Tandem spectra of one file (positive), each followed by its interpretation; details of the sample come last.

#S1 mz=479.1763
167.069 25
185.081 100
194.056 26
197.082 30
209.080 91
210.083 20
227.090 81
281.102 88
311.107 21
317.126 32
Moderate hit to Kelampayoside A, c1(OC)cc(OC2OC(COC3OCC(O)(CO)C3O)C(O)C(O)C2O)cc(OC)c1OC; C20H30O13 as [M+H]+. The formula is firmer than the structure. Ambiguous: 2-[(3,4,5-trihydroxyoxan-2-yl)oxymethyl]-6-(3,4,5-trimethoxyphenoxy)oxane-3,4,5-triol (COc1cc(OC2OC(COC3OCC(O)C(O)C3O)C(O)C(O)C2O)cc(OC)c1OC) fits too. Retention time: 2.3 min.
Fragment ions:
- 281.102: C14H17O6+
- 227.090: C11H15O5+
- 209.080: C11H13O4+
- 197.082: C10H13O4+
- 185.081: C9H13O4+
- 167.069: C9H11O3+

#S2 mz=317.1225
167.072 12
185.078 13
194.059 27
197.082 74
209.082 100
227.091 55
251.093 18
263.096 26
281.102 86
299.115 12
Ion formula C14H21O8+; adduct and structure open. Possibly formed in the source. (p = 0.98). Retention time: 2.3 min.
Fragment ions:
- 281.102: C14H17O6+ (2 H2O lost)
- 251.093: C13H15O5+ (CH6O3 lost)
- 227.091: C11H15O5+ (C3H6O3 lost)
- 209.082: C11H13O4+

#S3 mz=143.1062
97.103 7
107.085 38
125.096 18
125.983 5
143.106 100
Likely formula C8H14O2 ([M+H]+, ion C8H15O2+). (p = 0.96). Retention time: 1.4 min.
Fragment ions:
- 143.106: C8H15O2+ (precursor)
- 125.096: C8H13O+ (H2O lost)
- 107.085: C8H11+ (2 H2O lost)
Candidates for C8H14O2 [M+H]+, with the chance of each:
- gamma-Octanolactone, CCCCC1CCC(=O)O1, p=20%
- CCCC1CCCC(=O)O1, p=11%
- something else, p=69%

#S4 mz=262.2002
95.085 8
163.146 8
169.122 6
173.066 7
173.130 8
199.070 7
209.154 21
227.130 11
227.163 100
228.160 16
Likely formula C13H24O4 ([M+NH4]+, ion C13H28NO4+). (p = 0.93). Retention time: 2.9 min.
Fragment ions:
- 228.160: C12H22NO3+ (CH6O lost)
- 227.163: C13H23O3+ (H2O + NH3 lost)
- 209.154: C13H21O2+ (2 H2O + NH3 lost)
- 169.122: C10H17O2+ (C3H11NO2 lost)
- 95.085: C7H11+

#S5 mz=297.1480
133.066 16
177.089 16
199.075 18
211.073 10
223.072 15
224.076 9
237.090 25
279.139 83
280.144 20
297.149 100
Ion formula C19H21O3+; adduct and structure open. (p = 0.99). Retention time: 3.3 min.
Fragment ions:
- 297.149: C19H21O3+ (precursor)
- 279.139: C19H19O2+ (H2O lost)
- 237.090: C16H13O2+ (C3H8O lost)
- 199.075: C13H11O2+ (C6H10O lost)
- 177.089: C11H13O2+
Candidates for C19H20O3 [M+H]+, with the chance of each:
- Cryptotanshinone, CC1COC2=C1C(=O)C(=O)c1c2ccc2c1CCCC2(C)C, p=10%
- something else, p=90%

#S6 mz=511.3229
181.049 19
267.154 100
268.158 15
Ion formula C26H48NaO8+; adduct and structure open. (p = 0.98). Retention time: 2.9 min.
Fragment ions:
- 267.154: C13H24NaO4+
- 181.049: C9H9O4+

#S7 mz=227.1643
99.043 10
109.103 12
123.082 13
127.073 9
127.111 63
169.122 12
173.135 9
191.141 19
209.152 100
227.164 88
Ion formula C13H23O3+; adduct and structure open. (p = 1.00). Retention time: 3.0 min.
Fragment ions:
- 227.164: C13H23O3+ (precursor)
- 209.152: C13H21O2+ (H2O lost)
- 169.122: C10H17O2+ (C3H6O lost)
- 127.111: C8H15O+
- 123.082: C8H11O+
- 99.043: C5H7O2+

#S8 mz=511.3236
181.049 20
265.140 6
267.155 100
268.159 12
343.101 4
Ion formula C26H48NaO8+; adduct and structure open. (p = 0.98). Retention time: 2.9 min.
Fragment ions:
- 267.155: C13H24NaO4+
- 265.140: C13H22NaO4+
- 181.049: C9H9O4+

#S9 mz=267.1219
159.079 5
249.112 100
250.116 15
Likely formula C14H18O5 ([M+H]+, ion C14H19O5+). (p = 0.96). Retention time: 2.7 min.
Fragment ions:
- 249.112: C14H17O4+ (H2O lost)

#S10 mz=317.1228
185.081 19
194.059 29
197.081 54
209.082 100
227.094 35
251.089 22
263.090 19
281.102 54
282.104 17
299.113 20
Ion formula C14H21O8+; adduct and structure open. Possibly formed in the source. (p = 0.98). Retention time: 2.3 min.
Fragment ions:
- 299.113: C14H19O7+ (H2O lost)
- 281.102: C14H17O6+ (2 H2O lost)
- 263.090: C14H15O5+ (3 H2O lost)
- 251.089: C13H15O5+ (CH6O3 lost)
- 209.082: C11H13O4+
- 197.081: C10H13O4+
- 185.081: C9H13O4+

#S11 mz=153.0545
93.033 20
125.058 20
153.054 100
Vanillin, COc1cc(C=O)ccc1O; C8H8O3, [M+H]+. No standard was run. Likely class: Phenols. (p = 0.95). Retention time: 2.3 min.
Fragment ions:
- 153.054: C8H9O3+ (precursor)
- 125.058: C7H9O2+ (CO lost)
- 93.033: C6H5O+ (C2H4O2 lost)
Candidates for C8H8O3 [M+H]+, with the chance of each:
- Vanillin, COc1cc(C=O)ccc1O, p=95%
- something else, p=5%

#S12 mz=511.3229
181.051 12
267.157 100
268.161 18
Ion formula C26H48NaO8+; adduct and structure open. (p = 0.98). Retention time: 3.0 min.
Fragment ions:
- 181.051: C9H9O4+

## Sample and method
MS platform: maXis
Study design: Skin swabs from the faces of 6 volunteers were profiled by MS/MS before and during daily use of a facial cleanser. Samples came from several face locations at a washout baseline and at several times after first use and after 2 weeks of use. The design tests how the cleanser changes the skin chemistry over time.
Run type: blank
Project: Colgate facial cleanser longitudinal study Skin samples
Keywords: Facial cleanser, skin, temporal
